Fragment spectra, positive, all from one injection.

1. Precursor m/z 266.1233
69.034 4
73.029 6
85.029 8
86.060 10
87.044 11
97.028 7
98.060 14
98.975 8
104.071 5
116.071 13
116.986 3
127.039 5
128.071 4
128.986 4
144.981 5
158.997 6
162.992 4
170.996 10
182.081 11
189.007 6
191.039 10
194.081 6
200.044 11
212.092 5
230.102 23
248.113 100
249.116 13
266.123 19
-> Likely formula C10H19NO7 ([M+H]+, ion C10H20NO7+). Likely class: Carboxylic acids and derivatives. RT 19 s.
Peaks: 73.029 C3H5O2+ (loss of C7H15NO5); 85.029 C4H5O2+ (loss of C6H15NO5); 86.060 C4H8NO+ (loss of C6H12O6); 87.044 C4H7O2+ (loss of C6H13NO5); 97.028 C5H5O2+ (loss of C5H15NO5); 98.060 C5H8NO+ (loss of C5H12O6); 104.071 C4H10NO2+ (loss of C6H10O5); 116.071 C5H10NO2+ (loss of C5H10O5); 127.039 C6H7O3+ (loss of C4H13NO4); 128.071 C6H10NO2+ (loss of C4H10O5); 182.081 C9H12NO3+ (loss of CH8O4); 194.081 C10H12NO3+ (loss of H8O4); 212.092 C10H14NO4+ (loss of 3 H2O); 230.102 C10H16NO5+ (loss of 2 H2O); 248.113 C10H18NO6+ (loss of H2O); 266.123 precursor
Structure candidates for C10H19NO7 [M+H]+, most likely first: 1-[(3-carboxypropyl)amino]-1-deoxy-fructofuranose, O=C(O)CCCNCC1(O)OC(CO)C(O)C1O, p=0.30; O=C(O)CCCNCC1(O)OCC(O)C(O)C1O, p=0.09; O=C(O)CCCNC1C(O)OC(CO)C(O)C1O, p=0.06; O=C(O)CCCNCC(=O)C(O)C(O)C(O)CO, p=0.04; O=C(O)CCCNCC1OC(O)(CO)C(O)C1O, p=0.03; other, p=0.48

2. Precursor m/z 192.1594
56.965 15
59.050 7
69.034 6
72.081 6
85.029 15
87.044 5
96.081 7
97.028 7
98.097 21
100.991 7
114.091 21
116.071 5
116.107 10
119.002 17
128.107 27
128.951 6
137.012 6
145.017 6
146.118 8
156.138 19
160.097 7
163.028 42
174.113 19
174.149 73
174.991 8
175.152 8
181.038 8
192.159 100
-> Likely formula C9H21NO3 ([M+H]+, ion C9H22NO3+). RT 22 s.
Peaks: 59.050 C3H7O+ (loss of C6H15NO2); 69.034 C4H5O+ (loss of C5H17NO2); 72.081 C4H10N+ (loss of C5H12O3); 85.029 C4H5O2+ (loss of C5H17NO); 87.044 C4H7O2+ (loss of C5H15NO); 96.081 C6H10N+ (loss of C3H12O3); 98.097 C6H12N+ (loss of C3H10O3); 114.091 C6H12NO+ (loss of C3H10O2); 116.107 C6H14NO+ (loss of C3H8O2); 128.107 C7H14NO+ (loss of C2H8O2); 146.118 C7H16NO2+ (loss of C2H6O); 156.138 C9H18NO+ (loss of 2 H2O); 174.149 C9H20NO2+ (loss of H2O); 192.159 precursor
Structure candidates for C9H21NO3 [M+H]+, most likely first: Triisopropanolamine, CC(O)CN(CC(C)O)CC(C)O, p=0.24; other, p=0.76

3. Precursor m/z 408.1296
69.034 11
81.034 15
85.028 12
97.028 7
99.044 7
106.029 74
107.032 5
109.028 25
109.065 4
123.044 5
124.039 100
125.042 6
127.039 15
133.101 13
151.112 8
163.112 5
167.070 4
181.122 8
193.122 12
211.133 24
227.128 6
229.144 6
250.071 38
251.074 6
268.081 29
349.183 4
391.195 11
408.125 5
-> Likely formula C19H21NO9 ([M+H]+, ion C19H22NO9+). Likely class: Organooxygen compounds. RT 112 s.
Peaks: 69.034 C4H5O+; 81.034 C5H5O+; 85.028 C4H5O2+; 97.028 C5H5O2+; 99.044 C5H7O2+; 106.029 C6H4NO+; 109.028 C6H5O2+; 109.065 C7H9O+; 123.044 C7H7O2+; 124.039 C6H6NO2+; 127.039 C6H7O3+; 133.101 C10H13+; 151.112 C10H15O+; 163.112 C11H15O+; 167.070 C9H11O3+; 181.122 C11H17O2+; 193.122 C12H17O2+; 250.071 C12H12NO5+ (loss of C7H10O4); 268.081 C12H14NO6+ (loss of C7H8O3); 408.125 precursor
Structure candidates for C19H21NO9 [M+H]+, most likely first: COc1cc(O)ccc1OC1OC(COC(=O)c2cccnc2)C(O)C(O)C1O (in silico), p=0.10; COc1cc(OC2OC(COC(=O)c3cccnc3)C(O)C(O)C2O)ccc1O (in silico), p=0.04; other, p=0.86

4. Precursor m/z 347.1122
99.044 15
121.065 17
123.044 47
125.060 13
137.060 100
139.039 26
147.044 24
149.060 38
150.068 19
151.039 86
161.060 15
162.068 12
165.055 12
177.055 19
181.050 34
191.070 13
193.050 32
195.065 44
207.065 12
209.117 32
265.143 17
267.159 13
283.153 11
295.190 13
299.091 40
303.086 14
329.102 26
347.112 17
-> Likely formula C18H18O7 ([M+H]+, ion C18H19O7+). RT 117 s.
Peaks: 99.044 C5H7O2+; 121.065 C8H9O+; 123.044 C7H7O2+; 125.060 C7H9O2+; 137.060 C8H9O2+; 139.039 C7H7O3+; 147.044 C9H7O2+; 149.060 C9H9O2+ (loss of C9H10O5); 150.068 C9H10O2+•; 151.039 C8H7O3+ (loss of C10H12O4); 161.060 C10H9O2+ (loss of C8H10O5); 162.068 C10H10O2+•; 165.055 C9H9O3+ (loss of C9H10O4); 177.055 C10H9O3+ (loss of C8H10O4); 181.050 C9H9O4+ (loss of C9H10O3); 191.070 C11H11O3+ (loss of C7H8O4); 193.050 C10H9O4+ (loss of C8H10O3); 195.065 C10H11O4+ (loss of C8H8O3); 207.065 C11H11O4+ (loss of C7H8O3); 299.091 C17H15O5+ (loss of CH4O2); 303.086 C16H15O6+ (loss of C2H4O); 329.102 C18H17O6+ (loss of H2O); 347.112 precursor

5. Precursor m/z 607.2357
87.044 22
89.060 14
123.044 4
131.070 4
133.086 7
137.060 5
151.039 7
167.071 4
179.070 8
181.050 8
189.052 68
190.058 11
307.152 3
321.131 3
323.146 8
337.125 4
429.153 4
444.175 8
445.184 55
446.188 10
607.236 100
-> Likely formula C28H40O13 ([M+Na]+, ion C28H40NaO13+). RT 122 s.
Peaks: 87.044 C4H7O2+; 89.060 C4H9O2+; 123.044 C7H7O2+; 131.070 C6H11O3+; 133.086 C6H13O3+; 137.060 C8H9O2+; 151.039 C8H7O3+; 167.071 C9H11O3+; 179.070 C10H11O3+; 181.050 C9H9O4+; 189.052 C9H10NaO3+; 307.152 C15H24NaO5+; 323.146 C15H24NaO6+; 337.125 C15H22NaO7+; 429.153 C21H26NaO8+ (loss of C7H14O5); 444.175 C22H29NaO8+•; 445.184 C22H30NaO8+ (loss of C6H10O5); 607.236 precursor
Structure candidates for C28H40O13 [M+Na]+, most likely first: COc1cc(CC(CO)C(COC2OC(CO)C(O)C(O)C2O)Cc2cc(OC)c(O)c(OC)c2)cc(OC)c1O, p=0.09; COc1cc(CC(CO)C(CO)Cc2cc(OC)c(OC3OC(CO)C(O)C(O)C3O)c(OC)c2)cc(OC)c1O, p=0.08; COCC(Cc1cc(OC)c(O)c(OC)c1)C(COC1OC(CO)C(O)C(O)C1O)Cc1cc(O)c(O)c(OC)c1, p=0.04; other, p=0.79

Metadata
Organism: Homo sapiens
Mass spectrometer: Q Exactive
Run details: material: arm skin swab; time: day 4; extract: ethanol-water (9:1); method: C18 reverse phase, positive ESI, Q Exactive
Accession: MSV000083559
